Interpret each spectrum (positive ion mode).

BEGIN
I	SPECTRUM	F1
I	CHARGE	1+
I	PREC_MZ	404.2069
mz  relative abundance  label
105.0704  100  C8H9+
121.0646  98  C8H9O+
93.0713  23
119.0491  18  C8H7O+
129.0549  14  C6H9O3+
147.0645  13  C6H11O4+
106.0744  11
85.0284  8  C4H5O2+
111.0429  5
99.0428  4
END
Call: C22H30NO6+; most likely C22H26O6 as [M+NH4]+. No structure assigned. Retention time: 5.3 min.
Structure candidates for C22H26O6 [M+NH4]+, most likely first: Cc1ccc(C2OC3COC(c4ccc(C)cc4)OC3C(C(O)CO)O2)cc1: 0.47; Cc1ccc(C2OCC(C(O)C(O)C3COC(c4ccc(C)cc4)O3)O2)cc1: 0.09; Cc1ccccc1C1OC2COC(c3ccccc3C)OC2C(C(O)CO)O1: 0.04; Cc1ccc(C2OCC(C3OC(c4ccc(C)cc4)OC3C(O)CO)O2)cc1: 0.03; something else: 0.37

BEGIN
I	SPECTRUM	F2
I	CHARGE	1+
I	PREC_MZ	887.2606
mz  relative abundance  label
271.0600  100  C15H11O5+
725.2073  17  C36H37O16+ (C6H10O5 lost)
272.0632  17
433.1132  15  C21H21O10+
726.2108  7
887.2579  7  C42H47O21+ precursor
434.1181  3
END
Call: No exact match. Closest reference: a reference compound, COc1cc(-c2[o+]c3cccc(OC4OC(CO)C(O)C(O)C4O)c3cc2OC2OC(COC3OC(C)C(OC(=O)C=Cc4ccc(O)cc4)C(O)C3O)C(O)C(O)C2O)cc(O)c1O ([M]+ 917.2710), shifted by -30.0106 (-CH2O). Ion formula C42H47O21+. Retention time: 3.2 min.

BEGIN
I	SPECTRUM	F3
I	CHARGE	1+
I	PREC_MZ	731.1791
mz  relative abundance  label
377.0849  100
163.0387  26  C9H7O3+
378.0879  19
164.0423  7
374.0760  4
379.0891  4
END
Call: Ion formula C32H36NaO18+; adduct and structure open. Retention time: 2.1 min.

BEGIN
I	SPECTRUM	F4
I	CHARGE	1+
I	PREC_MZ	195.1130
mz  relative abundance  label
149.1071  100  C9H13N2+ (CH2O2 lost)
123.0922  35  C7H11N2+ (C3H4O2 lost)
122.0837  32  C7H10N2+•
121.0755  15  C7H9N2+ (C3H6O2 lost)
150.1104  11
136.0995  10  C8H12N2+•
107.0595  8  C6H7N2+ (C4H8O2 lost)
135.0929  8
94.0645  6  C6H8N+ (C4H7NO2 lost)
139.0869  6  C7H11N2O+ (C3H4O lost)
END
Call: C10H15N2O2+; most likely C10H14N2O2 as [M+H]+. No structure assigned. Retention time: 2.8 min.
Structure candidates for C10H14N2O2 [M+H]+, most likely first: 4-(5,6-dimethylpyrazin-2-yl)butanoic acid, Cc1ncc(CCCC(=O)O)nc1C: 0.10; Cc1cnc(C)c(CCCC(=O)O)n1 (in silico): 0.07; Cc1cnc(CCCC(=O)O)c(C)n1 (in silico): 0.04; something else: 0.79

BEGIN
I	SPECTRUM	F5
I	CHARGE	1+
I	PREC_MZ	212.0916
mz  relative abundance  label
166.0859  100  C9H12NO2+ (CH2O2 lost)
136.0752  88  C8H10NO+ (C2H4O3 lost)
120.0801  34  C8H10N+ (C2H4O4 lost)
148.0758  31  C9H10NO+ (CH2O2 + H2O lost)
108.0441  21  C6H6NO+ (C4H8O3 lost)
87.0433  15  C4H7O2+ (C6H7NO2 lost)
138.0899  15
167.0882  15
80.0503  12
118.0628  11
END
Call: C10H14NO4+; most likely C10H13NO4 as [M+H]+. No structure assigned. Retention time: 2.3 min.
Structure candidates for C10H13NO4 [M+H]+, most likely first: 4-[2-formyl-5-(hydroxymethyl)pyrrol-1-yl]butanoic acid, O=Cc1ccc(CO)n1CCCC(=O)O: 0.33; 2-[2-formyl-5-(hydroxymethyl)pyrrol-1-yl]butanoic acid, CCC(C(=O)O)n1c(C=O)ccc1CO: 0.04; something else: 0.63

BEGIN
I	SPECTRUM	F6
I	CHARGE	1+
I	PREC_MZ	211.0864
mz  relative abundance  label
193.0753  100  C13H9N2+ (H2O lost)
169.0749  96  C11H9N2+ (C2H2O lost)
211.0862  85  C13H11N2O+ precursor
167.0616  18
194.0791  11
170.0800  10
192.0690  8
185.0717  7
166.0663  6
115.0541  5
END
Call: Putatively 1-acetyl beta carboline (C13H10N2O, [M+H]+): CC(=O)c1nccc2c1[nH]c1ccccc12. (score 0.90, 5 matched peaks). Retention time: 4.8 min.

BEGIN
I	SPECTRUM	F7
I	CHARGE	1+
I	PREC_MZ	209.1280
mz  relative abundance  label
161.1071  100  C10H13N2+ (CH4O2 lost)
149.1076  29  C9H13N2+ (C2H4O2 lost)
150.1134  24
135.0913  18  C8H11N2+ (C3H6O2 lost)
146.0830  11  C9H10N2+•
162.1100  9
137.1061  8
209.1280  6  C11H17N2O2+ precursor
163.1236  6  C10H15N2+ (CH2O2 lost)
136.0989  6
END
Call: Ion formula C11H17N2O2+; adduct and structure open. Retention time: 3.0 min.

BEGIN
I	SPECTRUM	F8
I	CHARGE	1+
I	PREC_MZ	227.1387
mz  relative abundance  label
137.1071  100  C8H13N2+ (C3H6O3 lost)
149.1070  71  C9H13N2+ (C2H6O3 lost)
163.1223  71  C10H15N2+ (CH2O2 + H2O lost)
191.1179  53  C11H15N2O+ (2 H2O lost)
136.0999  32  C8H12N2+•
161.1056  25
227.1390  23  C11H19N2O3+ precursor
122.0820  21
148.0981  19
209.1263  18
END
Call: Ion formula C11H19N2O3+; adduct and structure open. Retention time: 1.8 min.

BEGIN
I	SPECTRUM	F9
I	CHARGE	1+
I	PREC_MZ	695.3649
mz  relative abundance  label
695.3650  100  C37H51N4O9+ precursor
222.1124  35  C12H16NO3+
293.1863  19  C16H25N2O3+
223.1155  5
531.3181  4
294.1897  3
457.2336  3  C25H33N2O6+
513.3071  3
474.2600  2  C25H36N3O6+
221.1283  2  C12H17N2O2+
END
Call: C37H51N4O9+; most likely C37H50N4O9 as [M+H]+. No structure assigned. Retention time: 3.2 min.
Structure candidates for C37H50N4O9 [M+H]+, most likely first: NCCCN(CCCCN(CCCNC(=O)CCc1ccc(O)c(O)c1)C(=O)CCc1ccc(O)c(O)c1)C(=O)CCc1ccc(O)c(O)c1: 0.19; O=C(CCc1ccc(O)c(O)c1)NCCCNCCCCN(CCCNC(=O)CCc1ccc(O)c(O)c1)C(=O)CCc1ccc(O)c(O)c1 (in silico): 0.19; something else: 0.62

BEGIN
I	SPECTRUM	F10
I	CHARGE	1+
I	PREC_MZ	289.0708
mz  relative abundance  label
215.0701  100  C13H11O3+ (C2H2O3 lost)
153.0178  87  C7H5O4+ (C8H8O2 lost)
149.0232  58  C8H5O3+ (C7H8O3 lost)
107.0490  34  C7H7O+ (C8H6O5 lost)
243.0649  13  C14H11O4+ (CH2O2 lost)
216.0738  12
121.0283  9  C7H5O2+ (C8H8O4 lost)
197.0588  8  C13H9O2+ (C2H4O4 lost)
169.0645  7  C12H9O+ (C3H4O5 lost)
154.0218  6
END
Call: [M+H]+, C15H12O6, O=C1c2c(O)cc(O)cc2OC(c2ccc(O)cc2)C1O, Dihydrokaempferol [level 2]. Retention time: 2.8 min.

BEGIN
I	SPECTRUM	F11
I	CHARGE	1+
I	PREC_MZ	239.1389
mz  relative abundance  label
175.1229  100  C11H15N2+ (CH2O2 + H2O lost)
221.1282  62  C12H17N2O2+ (H2O lost)
107.0606  33  C6H7N2+ (C6H12O3 lost)
176.1268  15
147.0911  14  C9H11N2+ (C3H8O3 lost)
161.1071  11  C10H13N2+ (C2H6O3 lost)
149.1064  10  C9H13N2+ (C3H6O3 lost)
119.0595  9  C7H7N2+ (C5H12O3 lost)
222.1322  7
203.1182  7  C12H15N2O+ (2 H2O lost)
END
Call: C12H19N2O3+; most likely C12H18N2O3 as [M+H]+. No structure assigned. Retention time: 2.4 min.

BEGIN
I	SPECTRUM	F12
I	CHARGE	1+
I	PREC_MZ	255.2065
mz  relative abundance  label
255.2065  100  C14H27N2O2+ precursor
181.1333  80  C10H17N2O+ (C4H10O lost)
163.1224  33
237.1959  31  C14H25N2O+ (H2O lost)
199.1446  20  C10H19N2O2+ (C4H8 lost)
123.0912  18  C7H11N2+ (C7H16O2 lost)
179.1541  13  C11H19N2+ (C3H8O2 lost)
124.0988  12
219.1856  8  C14H23N2+ (2 H2O lost)
151.1221  7  C9H15N2+ (C5H12O2 lost)
END
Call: Ion formula C14H27N2O2+; adduct and structure open. Retention time: 2.7 min.

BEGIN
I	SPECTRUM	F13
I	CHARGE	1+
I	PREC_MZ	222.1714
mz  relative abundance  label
163.1228  100  C10H15N2+ (CH5N3 lost)
121.0756  17  C7H9N2+ (C4H11N3 lost)
122.0836  16  C7H10N2+•
139.0863  10
164.1259  8
END
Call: C11H20N5+; most likely C11H19N5 as [M+H]+. No structure assigned. Retention time: 1.9 min.

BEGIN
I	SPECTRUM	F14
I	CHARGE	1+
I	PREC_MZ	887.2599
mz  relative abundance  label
271.0603  100  C15H11O5+
725.2088  16  C36H37O16+ (C6H10O5 lost)
272.0628  15
433.1141  14  C21H21O10+
887.2562  7  C42H47O21+ precursor
726.2116  6
884.4974  6
434.1172  4
885.4996  4
END
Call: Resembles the [M]+ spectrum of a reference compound (COc1cc(-c2[o+]c3cccc(OC4OC(CO)C(O)C(O)C4O)c3cc2OC2OC(COC3OC(C)C(OC(=O)C=Cc4ccc(O)cc4)C(O)C3O)C(O)C(O)C2O)cc(O)c1O, m/z 917.2710); the precursor differs by -CH2O. That gives C42H47O21+. Retention time: 3.2 min.

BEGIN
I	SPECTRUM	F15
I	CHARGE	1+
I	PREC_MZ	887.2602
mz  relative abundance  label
271.0603  100  C15H11O5+
272.0638  17
725.2076  16  C36H37O16+ (C6H10O5 lost)
433.1136  15  C21H21O10+
887.2595  7  C42H47O21+ precursor
726.2108  7
434.1172  4
END
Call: C42H47O21+; most likely C42H47O21 as [M]+. No structure assigned. Retention time: 3.3 min.
Structure candidates for C42H47O21 [M]+, most likely first: Pelargonidin 3-(4'''-p-coumarylrutinoside)-5-glucoside, CC1OC(OCC2OC(Oc3cc4c(OC5OC(CO)C(O)C(O)C5O)cc(O)cc4[o+]c3-c3ccc(O)cc3)C(O)C(O)C2O)C(O)C(O)C1OC(=O)C=Cc1ccc(O)cc1: 0.46; something else: 0.54

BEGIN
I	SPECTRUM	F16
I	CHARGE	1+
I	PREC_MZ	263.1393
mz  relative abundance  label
163.0861  100  C9H11N2O+ (C5H8O2 lost)
123.0431  86  C7H7O2+ (C7H12N2O lost)
145.0754  81  C9H9N2+ (C5H10O3 lost)
263.1394  80  C14H19N2O3+ precursor
162.0787  48  C9H10N2O+•
146.0818  32  C6H12NO3+ (C8H7N lost)
133.0768  31
175.0864  24  C10H11N2O+ (C4H8O2 lost)
222.1121  20  C12H16NO3+ (C2H3N lost)
112.1115  15  C7H14N+ (C7H5NO3 lost)
END
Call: Best ion formula, uncertain: C14H19N2O3+. Retention time: 1.7 min.

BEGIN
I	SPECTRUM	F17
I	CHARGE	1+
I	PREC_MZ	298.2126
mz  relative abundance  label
281.1862  100  C15H25N2O3+ (NH3 lost)
193.0972  51
298.2130  49  C15H28N3O3+ precursor
211.1078  27  C10H15N2O3+ (C5H13N lost)
151.0866  21  C8H11N2O+ (C7H17NO2 lost)
282.1885  17
263.1749  15  C15H23N2O2+ (H2O + NH3 lost)
133.0758  14  C8H9N2+ (C7H19NO3 lost)
175.0870  13
181.1337  10  C10H17N2O+ (C5H11NO2 lost)
END
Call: Ion formula C15H28N3O3+; adduct and structure open. Retention time: 2.0 min.

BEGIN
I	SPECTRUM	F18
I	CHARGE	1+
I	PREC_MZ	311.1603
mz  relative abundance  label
207.1123  100  C11H15N2O2+ (C4H8O3 lost)
161.1066  88  C10H13N2+ (C5H10O5 lost)
311.1605  52  C15H23N2O5+ precursor
179.1183  19  C10H15N2O+ (C5H8O4 lost)
162.1103  15
309.1766  12
208.1144  11
144.0803  9  C10H10N+ (C5H13NO5 lost)
225.1215  8
257.1494  8  C12H21N2O4+ (C3H2O lost)
END
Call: Ion C15H23N2O5+; neutral C15H22N2O5, RDBE 6; structure open. Retention time: 1.9 min.

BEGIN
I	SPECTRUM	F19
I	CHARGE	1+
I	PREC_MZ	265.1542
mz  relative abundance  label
145.0282  100  C9H5O2+ (C5H16N2O lost)
177.0545  97  C10H9O3+ feruloyl acylium
117.0333  30  C8H5O+ (C6H16N2O2 lost)
149.0591  22  C9H9O2+ from *C=Cc1ccc(O)c(OC)c1
178.0582  11
146.0309  7
89.0386  5  C7H5+ (C7H16N2O3 lost)
123.0440  4
134.0356  3
END
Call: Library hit: Feruloylputrescine; C14H20N2O3; [M+H]+; COc1cc(C=CC(=O)NCCCCN)ccc1O. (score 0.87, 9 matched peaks). Retention time: 1.9 min.

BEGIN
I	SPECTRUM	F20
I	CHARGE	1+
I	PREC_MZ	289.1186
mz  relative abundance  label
170.0961  100  C12H12N+ (C3H5NO4 lost)
216.1029  25
180.0798  25  C13H10N+ (C2H7NO4 lost)
168.0806  22  C12H10N+ (C3H7NO4 lost)
226.0876  11
171.1004  10
182.0963  10  C13H12N+ (C2H5NO4 lost)
272.0909  9  C15H14NO4+ (NH3 lost)
217.1026  9
156.0782  8
END
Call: C15H17N2O4+; most likely C15H16N2O4 as [M+H]+. No structure assigned. Retention time: 2.4 min.
Structure candidates for C15H16N2O4 [M+H]+, most likely first: O=C(O)CCC1NC(C(=O)O)Cc2c1[nH]c1ccccc21: 0.49; O=C(O)CCC1(C(=O)O)NCCc2c1[nH]c1ccccc21: 0.09; something else: 0.42

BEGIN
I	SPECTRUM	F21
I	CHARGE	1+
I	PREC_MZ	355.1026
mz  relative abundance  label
163.0387  100  C9H7O3+ (C7H12O6 lost)
135.0440  17  C8H7O2+
145.0281  15  C9H5O2+
164.0422  9
117.0334  5  C8H5O+
END
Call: Chlorogenic Acid, C16H18O9, [M+H]+, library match (level 2). SMILES O=C(C=Cc1ccc(O)c(O)c1)OC1CC(O)(C(=O)O)CC(O)C1O Ambiguous: Cryptochlorogenic acid (O=C(C=Cc1ccc(O)c(O)c1)OC1C(O)CC(O)(C(=O)O)CC1O) fits too. Retention time: 2.6 min.

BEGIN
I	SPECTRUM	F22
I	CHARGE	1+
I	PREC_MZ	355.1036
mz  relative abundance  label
163.0388  100  C9H7O3+ (C7H12O6 lost)
135.0440  13  C8H7O2+
145.0280  13  C9H5O2+
164.0426  8
117.0338  3  C8H5O+
END
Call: C16H18O9, seen as [M+H]+. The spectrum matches Chlorogenic Acid, O=C(C=Cc1ccc(O)c(O)c1)OC1CC(O)(C(=O)O)CC(O)C1O (MSI level 2). The spectrum does not separate it from Cryptochlorogenic acid (O=C(C=Cc1ccc(O)c(O)c1)OC1C(O)CC(O)(C(=O)O)CC1O). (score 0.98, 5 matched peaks). Retention time: 2.0 min.

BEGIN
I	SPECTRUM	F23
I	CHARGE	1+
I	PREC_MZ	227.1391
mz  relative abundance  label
137.1067  100  C8H13N2+ (C3H6O3 lost)
149.1072  55  C9H13N2+ (C2H6O3 lost)
163.1223  47  C10H15N2+ (CH2O2 + H2O lost)
191.1179  37  C11H15N2O+ (2 H2O lost)
136.0993  33  C8H12N2+•
161.1070  24  C10H13N2+ (CH6O3 lost)
227.1384  19  C11H19N2O3+ precursor
148.0986  16  C9H12N2+•
121.0760  14  C7H9N2+ (C4H10O3 lost)
135.0914  14  C8H11N2+ (C3H8O3 lost)
END
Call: Ion formula C11H19N2O3+; adduct and structure open. Retention time: 1.8 min.

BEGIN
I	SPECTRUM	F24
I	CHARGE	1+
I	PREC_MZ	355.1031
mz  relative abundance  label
163.0389  100  C9H7O3+ (C7H12O6 lost)
135.0438  15  C8H7O2+
145.0282  13  C9H5O2+
164.0421  8
117.0331  4  C8H5O+
END
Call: Neutral formula C16H18O9 ([M+H]+); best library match Chlorogenic Acid, SMILES O=C(C=Cc1ccc(O)c(O)c1)OC1CC(O)(C(=O)O)CC(O)C1O. Could also be Cryptochlorogenic acid (O=C(C=Cc1ccc(O)c(O)c1)OC1C(O)CC(O)(C(=O)O)CC1O). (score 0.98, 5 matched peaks). Retention time: 2.0 min.

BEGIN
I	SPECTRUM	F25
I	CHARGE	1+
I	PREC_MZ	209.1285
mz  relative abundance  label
163.1227  100  C10H15N2+ (CH2O2 lost)
125.0467  97  C6H7NO2+•
209.1288  89  C11H17N2O2+ precursor
109.0762  34  C6H9N2+ (C5H8O2 lost)
108.0682  21  C6H8N2+•
147.0910  21  C9H11N2+ (C2H6O2 lost)
148.0993  18  C9H12N2+•
121.0755  15  C7H9N2+ (C4H8O2 lost)
149.1063  13  C9H13N2+ (C2H4O2 lost)
120.0675  9
END
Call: Ion formula C11H17N2O2+; adduct and structure open. Class: Carboxylic acids and derivatives. Retention time: 1.7 min.

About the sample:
Source: Solanum tuberosum
Acquired on: maXis
Preparation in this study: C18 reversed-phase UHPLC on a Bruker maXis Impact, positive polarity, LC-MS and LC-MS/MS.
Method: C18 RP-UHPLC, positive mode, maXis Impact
Study: Food potato 2018
